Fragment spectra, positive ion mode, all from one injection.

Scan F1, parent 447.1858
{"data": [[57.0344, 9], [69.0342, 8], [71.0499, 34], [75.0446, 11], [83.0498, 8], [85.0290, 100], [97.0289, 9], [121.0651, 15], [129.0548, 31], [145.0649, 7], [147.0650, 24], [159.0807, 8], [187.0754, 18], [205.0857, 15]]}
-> Fragments: 147.0650 C6H11O4+, 129.0548 C6H9O3+, 85.0290 C4H5O2+, 71.0499 C4H7O+. C20H31O11+; most likely C20H30O11 as [M+H]+. No structure assigned. (p = 0.98). Collision energy 27.5.

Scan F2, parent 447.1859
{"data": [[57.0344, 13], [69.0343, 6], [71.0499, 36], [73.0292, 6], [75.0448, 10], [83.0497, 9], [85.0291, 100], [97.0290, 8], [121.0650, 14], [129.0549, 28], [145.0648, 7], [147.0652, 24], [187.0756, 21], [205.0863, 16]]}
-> Fragments: 85.0291 C4H5O2+, 71.0499 C4H7O+. C20H31O11+; most likely C20H30O11 as [M+H]+. No structure assigned. (p = 0.98). Collision energy 27.5.

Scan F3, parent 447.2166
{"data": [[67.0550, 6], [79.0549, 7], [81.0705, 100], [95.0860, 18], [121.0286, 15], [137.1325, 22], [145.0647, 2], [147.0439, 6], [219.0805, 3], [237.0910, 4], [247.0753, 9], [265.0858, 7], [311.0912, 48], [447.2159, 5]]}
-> Fragment formulas: 311.0912 C18H15O5+, 81.0705 C6H9+. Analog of 4,7,7-trimethylbicyclo[2.2.1]heptan-2-yl (2E)-3-(4-hydroxyphenyl)prop-2-enoate (CC12CCC(C(OC(=O)C=Cc3ccc(O)cc3)C1)C2(C)C); mass difference +146.0368, +C9H6O2. Likely C28H30O5, observed as [M+H]+. Probably a coumaroyl group added; the site is not known. Treat the relationship as a lead only. Collision energy 27.5.

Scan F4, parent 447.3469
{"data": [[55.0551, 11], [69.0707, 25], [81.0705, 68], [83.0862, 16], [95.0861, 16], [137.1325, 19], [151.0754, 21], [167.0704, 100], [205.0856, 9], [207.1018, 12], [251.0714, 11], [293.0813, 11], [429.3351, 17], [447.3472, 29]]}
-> Fragment formulas: 167.0704 C9H11O3+, 151.0754 C9H11O2+, 81.0705 C6H9+, 69.0707 C5H9+. The ion is C28H47O4+. (p = 0.91). Collision energy 27.5.

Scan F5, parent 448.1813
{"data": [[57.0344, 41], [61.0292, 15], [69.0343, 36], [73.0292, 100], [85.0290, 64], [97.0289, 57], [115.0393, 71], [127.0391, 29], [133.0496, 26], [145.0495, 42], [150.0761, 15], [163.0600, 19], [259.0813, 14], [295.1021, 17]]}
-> Fragment formulas: 115.0393 C5H7O3+, 97.0289 C5H5O2+, 85.0290 C4H5O2+, 73.0292 C3H5O2+. C19H30NO11+; most likely C19H26O11 as [M+NH4]+. No structure assigned. (p = 0.99). Collision energy 27.5.
Chance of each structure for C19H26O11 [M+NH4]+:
O=C(Cc1ccccc1)OC1OC(COC2OCC(O)C(O)C2O)C(O)C(O)C1O (in silico), p=8%
Cc1ccccc1C(=O)OC1OC(COC2OCC(O)C(O)C2O)C(O)C(O)C1O (in silico), p=3%
something else, p=89%

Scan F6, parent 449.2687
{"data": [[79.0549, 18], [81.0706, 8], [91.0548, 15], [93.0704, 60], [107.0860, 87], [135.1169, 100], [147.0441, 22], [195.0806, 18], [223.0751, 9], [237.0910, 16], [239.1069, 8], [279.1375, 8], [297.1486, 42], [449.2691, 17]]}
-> Main product ions: 135.1169 C10H15+, 107.0860 C8H11+, 93.0704 C7H9+. Tentative composition C29H37O4+. (p = 0.53). Collision energy 27.5.

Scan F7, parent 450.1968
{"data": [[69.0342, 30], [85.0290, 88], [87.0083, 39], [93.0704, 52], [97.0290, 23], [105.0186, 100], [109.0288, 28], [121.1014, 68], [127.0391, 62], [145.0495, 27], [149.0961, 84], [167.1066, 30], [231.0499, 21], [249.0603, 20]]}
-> Fragment formulas: 149.0961 C10H13O+, 121.1014 C9H13+, 105.0186 C3H5O4+, 85.0290 C4H5O2+. Level 3: related to the [M+NH4]+ ion of jasminoside R, CC1=C(C(=O)OC2OC(COC3OC(CO)C(O)C(O)C3O)C(O)C(O)C2O)C(C)(C)CC=C1, with -C3H6O (-58.0419 Da). Formula C19H28O11, [M+NH4]+. The link is tentative. Collision energy 27.5.

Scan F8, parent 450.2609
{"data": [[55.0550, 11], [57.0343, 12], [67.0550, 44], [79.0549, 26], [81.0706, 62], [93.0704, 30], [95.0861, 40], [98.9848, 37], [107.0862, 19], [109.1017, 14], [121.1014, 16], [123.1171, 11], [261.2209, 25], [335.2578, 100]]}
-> Fragments: 98.9848 H4O4P+, 95.0861 C7H11+, 93.0704 C7H9+, 81.0706 C6H9+, 79.0549 C6H7+, 67.0550 C5H7+. The ion is C21H41NO7P+. (p = 0.99). Collision energy 27.5.

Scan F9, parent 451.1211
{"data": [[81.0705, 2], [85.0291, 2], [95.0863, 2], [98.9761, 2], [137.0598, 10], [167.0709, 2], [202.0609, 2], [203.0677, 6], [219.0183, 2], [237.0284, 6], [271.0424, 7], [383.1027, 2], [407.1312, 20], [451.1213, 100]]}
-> Main product ions: 407.1312 C18H24NaO9+, 271.0424 C9H12NaO8+, 137.0598 C8H9O2+. C19H24NaO11+; most likely C19H24O11 as [M+Na]+. No structure assigned. (p = 0.99). Collision energy 27.5.

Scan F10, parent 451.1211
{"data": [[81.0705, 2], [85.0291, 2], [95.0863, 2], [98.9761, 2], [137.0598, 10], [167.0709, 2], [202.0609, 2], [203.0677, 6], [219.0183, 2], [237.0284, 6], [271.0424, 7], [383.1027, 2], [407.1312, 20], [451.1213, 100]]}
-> Fragments: 407.1312 C18H24NaO9+, 271.0424 C9H12NaO8+, 203.0677 C10H12NaO3+, 167.0709 C9H11O3+, 137.0598 C8H9O2+, 81.0705 C6H9+. C19H24NaO11+; most likely C19H24O11 as [M+Na]+. No structure assigned. (p = 0.99). Collision energy 27.5.

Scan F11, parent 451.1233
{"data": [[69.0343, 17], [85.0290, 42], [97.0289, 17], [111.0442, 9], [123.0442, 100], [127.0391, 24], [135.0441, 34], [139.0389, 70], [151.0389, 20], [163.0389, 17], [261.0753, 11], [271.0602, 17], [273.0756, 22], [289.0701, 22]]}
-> Peaks explained: 139.0389 C7H7O3+, 123.0442 C7H7O2+, 85.0290 C4H5O2+. C21H23O11+; most likely C21H22O11 as [M+H]+. No structure assigned. (p = 0.78). Collision energy 27.5.

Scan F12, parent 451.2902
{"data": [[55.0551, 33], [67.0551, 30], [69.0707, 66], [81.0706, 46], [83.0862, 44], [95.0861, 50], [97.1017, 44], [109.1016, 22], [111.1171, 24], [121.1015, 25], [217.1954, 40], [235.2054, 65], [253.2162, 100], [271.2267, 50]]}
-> Fragments: 271.2267 C16H31O3+, 253.2162 C16H29O2+, 235.2054 C16H27O+, 95.0861 C7H11+, 81.0706 C6H9+, 69.0707 C5H9+. C22H43O9+; most likely C22H42O9 as [M+H]+. No structure assigned. (p = 0.94). Collision energy 27.5.

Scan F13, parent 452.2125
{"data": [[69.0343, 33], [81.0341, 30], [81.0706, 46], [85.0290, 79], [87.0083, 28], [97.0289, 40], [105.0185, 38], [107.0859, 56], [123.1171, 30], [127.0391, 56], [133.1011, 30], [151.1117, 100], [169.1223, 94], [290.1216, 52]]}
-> Main product ions: 169.1223 C10H17O2+, 151.1117 C10H15O+, 127.0391 C6H7O3+, 107.0859 C8H11+, 85.0290 C4H5O2+, 81.0706 C6H9+. C19H34NO11+; most likely C19H30O11 as [M+NH4]+. No structure assigned. (p = 0.95). Collision energy 27.5.

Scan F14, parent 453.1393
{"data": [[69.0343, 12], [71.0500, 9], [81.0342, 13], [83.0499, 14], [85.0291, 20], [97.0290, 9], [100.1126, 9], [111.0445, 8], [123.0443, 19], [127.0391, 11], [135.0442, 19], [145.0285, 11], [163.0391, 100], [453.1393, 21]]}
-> Fragments: 163.0391 C9H7O3+, 135.0442 C8H7O2+, 123.0443 C7H7O2+, 85.0291 C4H5O2+, 83.0499 C5H7O+, 81.0342 C5H5O+. The ion is C21H25O11+. (p = 0.96). Collision energy 27.5.

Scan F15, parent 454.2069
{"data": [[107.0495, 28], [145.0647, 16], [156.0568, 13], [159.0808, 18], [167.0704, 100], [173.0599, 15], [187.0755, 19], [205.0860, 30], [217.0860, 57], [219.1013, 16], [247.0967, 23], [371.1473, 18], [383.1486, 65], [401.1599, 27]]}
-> Fragment formulas: 401.1599 C22H25O7+, 383.1486 C22H23O6+, 217.0860 C13H13O3+, 205.0860 C12H13O3+, 167.0704 C9H11O3+, 107.0495 C7H7O+. C22H32NO9+; most likely C22H28O9 as [M+NH4]+. No structure assigned. (p = 0.99). Collision energy 27.5.

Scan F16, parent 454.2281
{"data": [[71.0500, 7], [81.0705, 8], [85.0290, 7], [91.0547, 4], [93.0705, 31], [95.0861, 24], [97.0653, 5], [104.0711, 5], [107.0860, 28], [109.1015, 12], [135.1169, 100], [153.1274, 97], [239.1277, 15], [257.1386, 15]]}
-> Main product ions: 153.1274 C10H17O+, 135.1169 C10H15+, 93.0705 C7H9+. C19H36NO11+; most likely C19H32O11 as [M+NH4]+. No structure assigned. (p = 0.96). Collision energy 27.5.

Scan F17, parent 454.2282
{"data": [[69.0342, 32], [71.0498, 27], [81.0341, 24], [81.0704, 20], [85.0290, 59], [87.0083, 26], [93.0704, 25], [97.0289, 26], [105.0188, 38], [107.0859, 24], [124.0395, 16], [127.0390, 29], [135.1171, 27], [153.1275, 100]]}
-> Main product ions: 153.1275 C10H17O+, 85.0290 C4H5O2+. C19H36NO11+; most likely C19H32O11 as [M+NH4]+. No structure assigned. (p = 0.94). Collision energy 27.5.

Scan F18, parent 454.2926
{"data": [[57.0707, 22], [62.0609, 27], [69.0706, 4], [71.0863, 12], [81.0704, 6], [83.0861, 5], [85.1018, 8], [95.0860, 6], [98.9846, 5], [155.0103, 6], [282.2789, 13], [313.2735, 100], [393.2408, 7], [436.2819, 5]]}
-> Fragments: 313.2735 C19H37O3+, 282.2789 C18H36NO+, 62.0609 C2H8NO+, 57.0707 C4H9+. lysophosphatidylethanolamine; LPE 16:0; C21H44NO7P; [M+H]+. Collision energy 27.5.

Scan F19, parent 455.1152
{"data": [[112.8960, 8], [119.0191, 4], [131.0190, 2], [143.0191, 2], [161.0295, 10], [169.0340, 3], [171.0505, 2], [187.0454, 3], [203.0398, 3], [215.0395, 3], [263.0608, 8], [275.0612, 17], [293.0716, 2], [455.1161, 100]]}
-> Not annotated. Collision energy 27.5.

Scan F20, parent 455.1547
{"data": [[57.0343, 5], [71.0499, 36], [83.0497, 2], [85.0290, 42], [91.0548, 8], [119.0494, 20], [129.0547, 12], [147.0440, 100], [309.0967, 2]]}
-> Fragment formulas: 147.0440 C9H7O2+, 85.0290 C4H5O2+, 71.0499 C4H7O+. The ion is C21H27O11+. (p = 1.00). Collision energy 27.5.

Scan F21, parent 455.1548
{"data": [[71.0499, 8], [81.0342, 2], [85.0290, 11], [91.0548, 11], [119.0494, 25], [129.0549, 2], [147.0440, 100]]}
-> Fragment formulas: 147.0440 C9H7O2+, 119.0494 C8H7O+. The ion is C21H27O11+. (p = 1.00). Collision energy 27.5.

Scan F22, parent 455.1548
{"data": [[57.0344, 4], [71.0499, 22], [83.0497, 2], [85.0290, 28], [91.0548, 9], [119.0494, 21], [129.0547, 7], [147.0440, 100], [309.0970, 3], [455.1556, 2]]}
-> Peaks explained: 147.0440 C9H7O2+, 85.0290 C4H5O2+, 71.0499 C4H7O+. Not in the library, but it fragments like 6-methoxy-7-[3,4,5-trihydroxy-6-[(3,4,5-trihydroxy-6-methyloxan-2-yl)oxymethyl]oxan-2-yl]oxychromen-2-one (COc1cc2ccc(=O)oc2cc1OC1OC(COC2OC(C)C(O)C(O)C2O)C(O)C(O)C1O) offset by -46.0055 = -CH2O2. Likely C21H26O11, observed as [M+H]+. The link is tentative. Collision energy 27.5.

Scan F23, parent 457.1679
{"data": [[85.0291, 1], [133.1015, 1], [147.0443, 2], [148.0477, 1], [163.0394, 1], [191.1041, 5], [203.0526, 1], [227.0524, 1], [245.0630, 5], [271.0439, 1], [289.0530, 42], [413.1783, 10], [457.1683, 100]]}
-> Peaks explained: 413.1783 C18H30NaO9+, 289.0530 C9H14NaO9+, 245.0630 C8H14NaO7+. C19H30NaO11+; most likely C19H30O11 as [M+Na]+. No structure assigned. (p = 0.95). Collision energy 27.5.

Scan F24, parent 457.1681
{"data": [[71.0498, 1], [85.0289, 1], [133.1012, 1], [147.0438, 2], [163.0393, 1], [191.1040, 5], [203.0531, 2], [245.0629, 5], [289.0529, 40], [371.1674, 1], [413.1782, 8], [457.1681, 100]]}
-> Fragment formulas: 413.1782 C18H30NaO9+, 289.0529 C9H14NaO9+, 245.0629 C8H14NaO7+, 191.1040 C10H16NaO2+. C19H30NaO11+; most likely C19H30O11 as [M+Na]+. No structure assigned. (p = 0.96). Collision energy 27.5.

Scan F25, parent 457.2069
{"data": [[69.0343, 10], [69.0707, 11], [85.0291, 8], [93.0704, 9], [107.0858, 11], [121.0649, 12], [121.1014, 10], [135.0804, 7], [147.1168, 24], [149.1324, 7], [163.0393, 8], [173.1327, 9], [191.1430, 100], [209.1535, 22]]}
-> Main product ions: 191.1430 C13H19O+, 147.1168 C11H15+. The ion is C22H33O10+. (p = 0.99). Collision energy 27.5.

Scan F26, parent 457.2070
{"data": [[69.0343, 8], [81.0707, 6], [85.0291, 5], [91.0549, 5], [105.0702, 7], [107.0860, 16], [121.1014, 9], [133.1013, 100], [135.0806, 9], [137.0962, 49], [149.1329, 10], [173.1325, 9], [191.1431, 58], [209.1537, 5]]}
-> Fragments: 191.1431 C13H19O+, 149.1329 C11H17+, 137.0962 C9H13O+, 133.1013 C10H13+, 121.1014 C9H13+, 107.0860 C8H11+. The ion is C22H33O10+. (p = 0.98). Collision energy 27.5.

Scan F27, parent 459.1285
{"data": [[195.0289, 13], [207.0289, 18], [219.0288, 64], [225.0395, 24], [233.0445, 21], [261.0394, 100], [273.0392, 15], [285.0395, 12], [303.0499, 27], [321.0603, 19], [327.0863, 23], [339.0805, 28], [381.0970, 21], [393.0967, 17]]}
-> Fragments: 303.0499 C15H11O7+, 261.0394 C13H9O6+, 225.0395 C10H9O6+, 219.0288 C11H7O5+. The ion is C23H23O10+. (p = 0.99). Collision energy 27.5.

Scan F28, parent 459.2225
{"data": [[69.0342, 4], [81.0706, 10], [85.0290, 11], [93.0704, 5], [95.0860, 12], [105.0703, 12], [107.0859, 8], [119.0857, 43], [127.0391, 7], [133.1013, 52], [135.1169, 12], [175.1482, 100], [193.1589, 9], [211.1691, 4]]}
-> Assigned ions: 175.1482 C13H19+, 135.1169 C10H15+, 133.1013 C10H13+, 119.0857 C9H11+, 105.0703 C8H9+, 95.0860 C7H11+. The ion is C22H35O10+. (p = 0.99). Collision energy 27.5.

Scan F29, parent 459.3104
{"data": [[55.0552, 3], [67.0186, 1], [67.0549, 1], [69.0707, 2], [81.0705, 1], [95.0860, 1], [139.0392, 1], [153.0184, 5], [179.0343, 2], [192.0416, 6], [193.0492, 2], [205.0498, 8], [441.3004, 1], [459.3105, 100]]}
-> Fragment formulas: 205.0498 C11H9O4+, 153.0184 C7H5O4+. The ion is C28H43O5+. (p = 0.95). Collision energy 27.5.

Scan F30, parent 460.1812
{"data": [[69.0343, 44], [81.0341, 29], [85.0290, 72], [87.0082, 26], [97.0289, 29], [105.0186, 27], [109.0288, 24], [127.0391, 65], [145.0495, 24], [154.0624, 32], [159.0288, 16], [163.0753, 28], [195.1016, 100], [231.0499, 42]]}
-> Peaks explained: 195.1016 C11H15O3+, 127.0391 C6H7O3+, 85.0290 C4H5O2+, 69.0343 C4H5O+. C20H30NO11+; most likely C20H26O11 as [M+NH4]+. No structure assigned. (p = 1.00). Collision energy 27.5.
Chance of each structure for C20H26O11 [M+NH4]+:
C=CCc1cc(OC)c(OC2OC(COC(=O)CC(=O)O)C(O)C(O)C2O)c(OC)c1 (in silico), p=11%
something else, p=89%

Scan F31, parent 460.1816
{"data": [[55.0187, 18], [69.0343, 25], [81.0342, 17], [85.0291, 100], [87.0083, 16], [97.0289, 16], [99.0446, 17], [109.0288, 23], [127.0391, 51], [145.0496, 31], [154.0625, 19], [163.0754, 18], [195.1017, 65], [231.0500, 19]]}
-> Peaks explained: 195.1017 C11H15O3+, 127.0391 C6H7O3+, 85.0291 C4H5O2+. C20H30NO11+; most likely C20H26O11 as [M+NH4]+. No structure assigned. (p = 1.00). Collision energy 27.5.
Chance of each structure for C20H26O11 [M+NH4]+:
C=CCc1cc(OC)c(OC2OC(COC(=O)CC(=O)O)C(O)C(O)C2O)c(OC)c1 (in silico), p=11%
something else, p=89%

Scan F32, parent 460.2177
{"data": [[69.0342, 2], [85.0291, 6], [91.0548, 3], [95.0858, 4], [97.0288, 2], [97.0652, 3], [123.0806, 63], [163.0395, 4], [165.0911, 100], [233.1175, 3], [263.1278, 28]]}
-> Peaks explained: 263.1278 C15H19O4+, 165.0911 C10H13O2+, 123.0806 C8H11O+, 85.0291 C4H5O2+. Tentative composition C21H34NO10+. (p = 0.66). Collision energy 27.5.

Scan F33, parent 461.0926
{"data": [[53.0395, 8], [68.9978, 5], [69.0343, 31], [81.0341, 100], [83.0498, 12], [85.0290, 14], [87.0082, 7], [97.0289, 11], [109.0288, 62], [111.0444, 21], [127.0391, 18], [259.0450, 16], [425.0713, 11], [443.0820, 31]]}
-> Peaks explained: 443.0820 C18H19O13+, 109.0288 C6H5O2+, 81.0341 C5H5O+, 69.0343 C4H5O+. Formula only (level 4): ion C18H21O14+; adduct uncertain. Collision energy 27.5.

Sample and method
Species named by the depositors: Michelia maudiae
MS platform: Q Exactive
Data set: Reference metabolome of Michelia maudiae, several tissues, redundant spectra removed
